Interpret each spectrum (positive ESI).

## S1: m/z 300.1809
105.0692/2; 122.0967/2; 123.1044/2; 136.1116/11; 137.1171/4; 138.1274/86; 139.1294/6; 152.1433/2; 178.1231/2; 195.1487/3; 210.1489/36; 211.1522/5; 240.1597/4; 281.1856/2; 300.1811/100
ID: Level 4: C15H26NO5+. It comes off at 1.2 min.
Peak formulas, by exact mass: m/z 136.1116 C9H14N+; m/z 138.1274 C9H16N+; m/z 210.1489 C12H20NO2+ (loss of C3H6O3); m/z 240.1597 C13H22NO3+ (loss of C2H4O2); m/z 300.1811 C15H26NO5+ (precursor)

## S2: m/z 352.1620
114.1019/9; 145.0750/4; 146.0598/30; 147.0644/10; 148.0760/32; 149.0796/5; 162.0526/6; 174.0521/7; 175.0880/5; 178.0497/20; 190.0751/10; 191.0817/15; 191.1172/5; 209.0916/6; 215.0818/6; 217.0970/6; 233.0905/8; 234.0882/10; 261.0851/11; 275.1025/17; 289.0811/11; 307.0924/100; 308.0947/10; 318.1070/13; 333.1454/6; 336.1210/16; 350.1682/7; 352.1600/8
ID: No confident match or formula. It comes off at 1.3 min.

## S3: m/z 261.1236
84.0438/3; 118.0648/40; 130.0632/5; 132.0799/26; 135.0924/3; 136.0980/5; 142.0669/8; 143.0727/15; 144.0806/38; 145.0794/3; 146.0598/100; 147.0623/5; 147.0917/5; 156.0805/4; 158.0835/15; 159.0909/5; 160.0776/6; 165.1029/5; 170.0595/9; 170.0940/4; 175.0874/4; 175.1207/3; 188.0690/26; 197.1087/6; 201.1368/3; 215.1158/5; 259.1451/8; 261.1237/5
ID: Likely formula C14H16N2O3 ([M+H]+, ion C14H17N2O3+). Likely class: Indoles and derivatives. It comes off at 1.3 min.
Peak formulas, by exact mass: m/z 118.0648 C8H8N+; m/z 132.0799 C9H10N+; m/z 143.0727 C10H9N+•; m/z 144.0806 C10H10N+; m/z 146.0598 C9H8NO+; m/z 147.0917 C9H11N2+; m/z 156.0805 C11H10N+; m/z 158.0835 C10H10N2+•; m/z 159.0909 C10H11N2+; m/z 165.1029 C9H13N2O+ (loss of C5H4O2); m/z 170.0595 C11H8NO+ (loss of C3H9NO2); m/z 261.1237 C14H17N2O3+ (precursor)
Possible structures for C14H16N2O3 [M+H]+ (probability): 3-(1H-indol-3-yl)-2-(2-oxopropylamino)propanoic acid, CC(=O)CNC(Cc1c[nH]c2ccccc12)C(=O)O 44%; CC(C=O)NC(Cc1c[nH]c2ccccc12)C(=O)O 4%; none of these 52%

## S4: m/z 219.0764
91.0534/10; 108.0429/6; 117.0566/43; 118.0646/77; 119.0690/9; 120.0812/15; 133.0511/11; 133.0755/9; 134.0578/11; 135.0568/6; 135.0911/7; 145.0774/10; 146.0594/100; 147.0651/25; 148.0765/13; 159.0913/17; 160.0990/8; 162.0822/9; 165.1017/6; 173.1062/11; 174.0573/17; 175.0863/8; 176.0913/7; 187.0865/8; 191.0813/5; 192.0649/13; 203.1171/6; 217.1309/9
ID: Likely formula C11H10N2O3 ([M+H]+, ion C11H11N2O3+). It comes off at 1.1 min.
Peak formulas, by exact mass: m/z 91.0534 C7H7+; m/z 117.0566 C8H7N+•; m/z 118.0646 C8H8N+; m/z 120.0812 C8H10N+ (loss of C3HNO3); m/z 133.0511 C8H7NO+•; m/z 133.0755 C8H9N2+ (loss of C3H2O3); m/z 135.0911 C8H11N2+ (loss of C3O3); m/z 146.0594 C9H8NO+ (loss of C2H3NO2); m/z 175.0863 C10H11N2O+ (loss of CO2); m/z 191.0813 C10H11N2O2+ (loss of CO); m/z 192.0649 C10H10NO3+ (loss of HCN)

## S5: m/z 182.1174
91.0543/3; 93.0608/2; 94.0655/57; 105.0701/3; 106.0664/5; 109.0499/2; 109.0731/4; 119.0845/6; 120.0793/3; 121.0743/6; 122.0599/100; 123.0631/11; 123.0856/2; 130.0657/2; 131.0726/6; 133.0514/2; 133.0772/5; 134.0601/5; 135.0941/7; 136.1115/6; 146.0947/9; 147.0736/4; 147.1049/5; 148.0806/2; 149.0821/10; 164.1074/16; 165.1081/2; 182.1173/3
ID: Likely formula C10H15NO2 ([M+H]+, ion C10H16NO2+). It comes off at 1.2 min.
Peak formulas, by exact mass: m/z 94.0655 C6H8N+ (loss of C4H8O2); m/z 119.0845 C9H11+ (loss of CH5NO2); m/z 122.0599 C7H8NO+ (loss of C3H8O); m/z 134.0601 C8H8NO+ (loss of C2H8O); m/z 136.1115 C9H14N+ (loss of CH2O2); m/z 164.1074 C10H14NO+ (loss of H2O); m/z 182.1173 C10H16NO2+ (precursor)

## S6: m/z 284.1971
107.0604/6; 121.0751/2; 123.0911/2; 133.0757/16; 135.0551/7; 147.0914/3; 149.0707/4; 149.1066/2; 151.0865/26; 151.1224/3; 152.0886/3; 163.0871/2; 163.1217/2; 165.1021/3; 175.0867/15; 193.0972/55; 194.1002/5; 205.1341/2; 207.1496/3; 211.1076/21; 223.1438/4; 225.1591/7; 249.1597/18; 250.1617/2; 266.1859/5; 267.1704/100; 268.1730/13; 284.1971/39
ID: Ion formula C14H26N3O3+; adduct and structure open. It comes off at 0.8 min.
Peak formulas, by exact mass: m/z 107.0604 C6H7N2+; m/z 133.0757 C8H9N2+; m/z 135.0551 C7H7N2O+; m/z 151.0865 C8H11N2O+; m/z 211.1076 C10H15N2O3+ (loss of C4H11N); m/z 225.1591 C12H21N2O2+ (loss of C2H5NO); m/z 249.1597 C14H21N2O2+ (loss of H2O + NH3); m/z 266.1859 C14H24N3O2+ (loss of H2O); m/z 267.1704 C14H23N2O3+ (loss of NH3)

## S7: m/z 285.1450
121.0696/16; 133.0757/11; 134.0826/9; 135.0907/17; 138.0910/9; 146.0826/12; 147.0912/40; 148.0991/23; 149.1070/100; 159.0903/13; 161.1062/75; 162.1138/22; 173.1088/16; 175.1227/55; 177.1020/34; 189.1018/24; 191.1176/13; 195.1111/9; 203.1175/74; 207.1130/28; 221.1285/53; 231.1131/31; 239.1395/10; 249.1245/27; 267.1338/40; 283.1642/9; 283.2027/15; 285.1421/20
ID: Likely formula C13H20N2O5 ([M+H]+, ion C13H21N2O5+). It comes off at 1.4 min.
Peak formulas, by exact mass: m/z 133.0757 C8H9N2+; m/z 135.0907 C8H11N2+; m/z 138.0910 C8H12NO+; m/z 146.0826 C9H10N2+•; m/z 147.0912 C9H11N2+; m/z 148.0991 C9H12N2+•; m/z 149.1070 C9H13N2+; m/z 161.1062 C10H13N2+; m/z 175.1227 C11H15N2+; m/z 177.1020 C10H13N2O+; m/z 189.1018 C11H13N2O+ (loss of C2H8O4); m/z 191.1176 C11H15N2O+ (loss of C2H6O4); m/z 203.1175 C12H15N2O+ (loss of CH6O4); m/z 207.1130 C11H15N2O2+ (loss of C2H6O3); m/z 221.1285 C12H17N2O2+ (loss of CH2O2 + H2O); m/z 231.1131 C13H15N2O2+ (loss of 3 H2O); m/z 239.1395 C12H19N2O3+ (loss of CH2O2); m/z 267.1338 C13H19N2O4+ (loss of H2O); m/z 285.1421 C13H21N2O5+ (precursor)

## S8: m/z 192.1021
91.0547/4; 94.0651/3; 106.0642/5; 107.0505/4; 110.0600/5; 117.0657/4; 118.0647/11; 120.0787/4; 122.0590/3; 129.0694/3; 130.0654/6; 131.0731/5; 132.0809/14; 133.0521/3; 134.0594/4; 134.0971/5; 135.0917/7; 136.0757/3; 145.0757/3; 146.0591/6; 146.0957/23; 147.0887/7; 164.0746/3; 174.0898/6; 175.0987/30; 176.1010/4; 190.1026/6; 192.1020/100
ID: Ion formula C11H14NO2+; adduct and structure open. It comes off at 0.7 min.
Peak formulas, by exact mass: m/z 91.0547 C7H7+; m/z 94.0651 C6H8N+ (loss of C5H6O2); m/z 106.0642 C7H8N+ (loss of C4H6O2); m/z 110.0600 C6H8NO+ (loss of C5H6O); m/z 118.0647 C8H8N+ (loss of C3H6O2); m/z 122.0590 C7H8NO+ (loss of C4H6O); m/z 129.0694 C10H9+ (loss of CH5NO2); m/z 130.0654 C9H8N+ (loss of C2H6O2); m/z 131.0731 C9H9N+•; m/z 132.0809 C9H10N+ (loss of C2H4O2); m/z 133.0521 C8H7NO+•; m/z 134.0594 C8H8NO+ (loss of C3H6O); m/z 134.0971 C9H12N+ (loss of C2H2O2); m/z 136.0757 C8H10NO+ (loss of C3H4O); m/z 146.0591 C9H8NO+ (loss of C2H6O); m/z 146.0957 C10H12N+ (loss of CH2O2); m/z 175.0987 C11H13NO+•; m/z 192.1020 C11H14NO2+ (precursor)

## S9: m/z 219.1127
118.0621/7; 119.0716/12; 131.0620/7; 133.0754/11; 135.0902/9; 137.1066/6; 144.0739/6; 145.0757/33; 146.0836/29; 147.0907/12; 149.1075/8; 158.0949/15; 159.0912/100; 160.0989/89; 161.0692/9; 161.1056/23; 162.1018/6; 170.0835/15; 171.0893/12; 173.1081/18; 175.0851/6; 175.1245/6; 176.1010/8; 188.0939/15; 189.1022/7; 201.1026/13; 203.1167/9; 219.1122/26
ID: Ion formula C12H15N2O2+; adduct and structure open. It comes off at 0.7 min.
Peak formulas, by exact mass: m/z 133.0754 C8H9N2+ (loss of C4H6O2); m/z 137.1066 C8H13N2+ (loss of C4H2O2); m/z 145.0757 C9H9N2+ (loss of C3H6O2); m/z 146.0836 C9H10N2+•; m/z 147.0907 C9H11N2+ (loss of C3H4O2); m/z 149.1075 C9H13N2+ (loss of C3H2O2); m/z 159.0912 C10H11N2+ (loss of C2H4O2); m/z 160.0989 C10H12N2+•; m/z 170.0835 C11H10N2+•; m/z 188.0939 C11H12N2O+•; m/z 189.1022 C11H13N2O+ (loss of CH2O); m/z 201.1026 C12H13N2O+ (loss of H2O); m/z 219.1122 C12H15N2O2+ (precursor)

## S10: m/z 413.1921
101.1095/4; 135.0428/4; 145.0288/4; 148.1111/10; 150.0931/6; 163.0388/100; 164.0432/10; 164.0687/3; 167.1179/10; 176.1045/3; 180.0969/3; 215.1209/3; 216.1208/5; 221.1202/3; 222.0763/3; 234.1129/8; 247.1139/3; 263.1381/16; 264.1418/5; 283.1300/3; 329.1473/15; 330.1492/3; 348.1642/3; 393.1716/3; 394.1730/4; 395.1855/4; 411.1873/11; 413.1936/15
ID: Likely formula C19H28N2O8 ([M+H]+, ion C19H29N2O8+). Likely class: Cinnamic acids and derivatives. It comes off at 0.8 min.
Peak formulas, by exact mass: m/z 145.0288 C9H5O2+; m/z 148.1111 C10H14N+; m/z 163.0388 C9H7O3+; m/z 167.1179 C9H15N2O+; m/z 234.1129 C13H16NO3+; m/z 263.1381 C14H19N2O3+; m/z 329.1473 C15H23NO7+•
Possible structures for C19H28N2O8 [M+H]+ (probability): O=C(C=Cc1ccc(O)c(O)c1)NCCCCNCC(=O)C(O)C(O)C(O)CO (in silico) 18%; none of these 82%

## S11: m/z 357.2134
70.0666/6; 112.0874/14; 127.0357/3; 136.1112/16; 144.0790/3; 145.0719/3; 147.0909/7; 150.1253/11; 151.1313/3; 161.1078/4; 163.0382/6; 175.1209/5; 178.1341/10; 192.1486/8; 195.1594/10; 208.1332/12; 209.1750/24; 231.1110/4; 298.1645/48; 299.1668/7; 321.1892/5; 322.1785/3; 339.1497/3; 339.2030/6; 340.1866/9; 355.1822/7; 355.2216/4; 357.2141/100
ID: Likely formula C16H28N4O5 ([M+H]+, ion C16H29N4O5+). It comes off at 1.7 min.
Peak formulas, by exact mass: m/z 112.0874 C5H10N3+; m/z 136.1112 C9H14N+; m/z 145.0719 C4H9N4O2+; m/z 147.0909 C9H11N2+; m/z 161.1078 C10H13N2+; m/z 163.0382 C9H7O3+; m/z 178.1341 C10H16N3+; m/z 192.1486 C11H18N3+; m/z 195.1594 C10H19N4+; m/z 208.1332 C12H18NO2+; m/z 209.1750 C11H21N4+; m/z 298.1645 C15H24NO5+ (loss of CH5N3); m/z 339.2030 C16H27N4O4+ (loss of H2O); m/z 340.1866 C16H26N3O5+ (loss of NH3); m/z 357.2141 C16H29N4O5+ (precursor)

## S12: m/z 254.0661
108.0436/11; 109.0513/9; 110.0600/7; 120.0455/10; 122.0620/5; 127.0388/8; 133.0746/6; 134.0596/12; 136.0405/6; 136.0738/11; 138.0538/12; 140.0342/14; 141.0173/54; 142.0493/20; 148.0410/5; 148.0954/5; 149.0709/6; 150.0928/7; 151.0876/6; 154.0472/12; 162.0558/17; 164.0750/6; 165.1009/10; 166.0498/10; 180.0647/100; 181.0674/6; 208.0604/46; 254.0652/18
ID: Likely formula C11H11NO6 ([M+H]+, ion C11H12NO6+). Likely class: Carboxylic acids and derivatives. It comes off at 1.4 min.
Peak formulas, by exact mass: m/z 108.0436 C6H6NO+; m/z 110.0600 C6H8NO+; m/z 127.0388 C6H7O3+; m/z 134.0596 C8H8NO+; m/z 138.0538 C7H8NO2+; m/z 140.0342 C6H6NO3+; m/z 141.0173 C6H5O4+; m/z 142.0493 C6H8NO3+; m/z 166.0498 C8H8NO3+ (loss of C3H4O3); m/z 180.0647 C9H10NO3+ (loss of C2H2O3); m/z 208.0604 C10H10NO4+ (loss of CH2O2); m/z 254.0652 C11H12NO6+ (precursor)

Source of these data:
Sample origin: Solanum tuberosum
Instrument: maXis
Preparation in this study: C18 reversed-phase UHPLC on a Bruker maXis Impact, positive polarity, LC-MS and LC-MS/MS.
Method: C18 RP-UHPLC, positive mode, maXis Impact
Dataset: Food potato 2018
Accession: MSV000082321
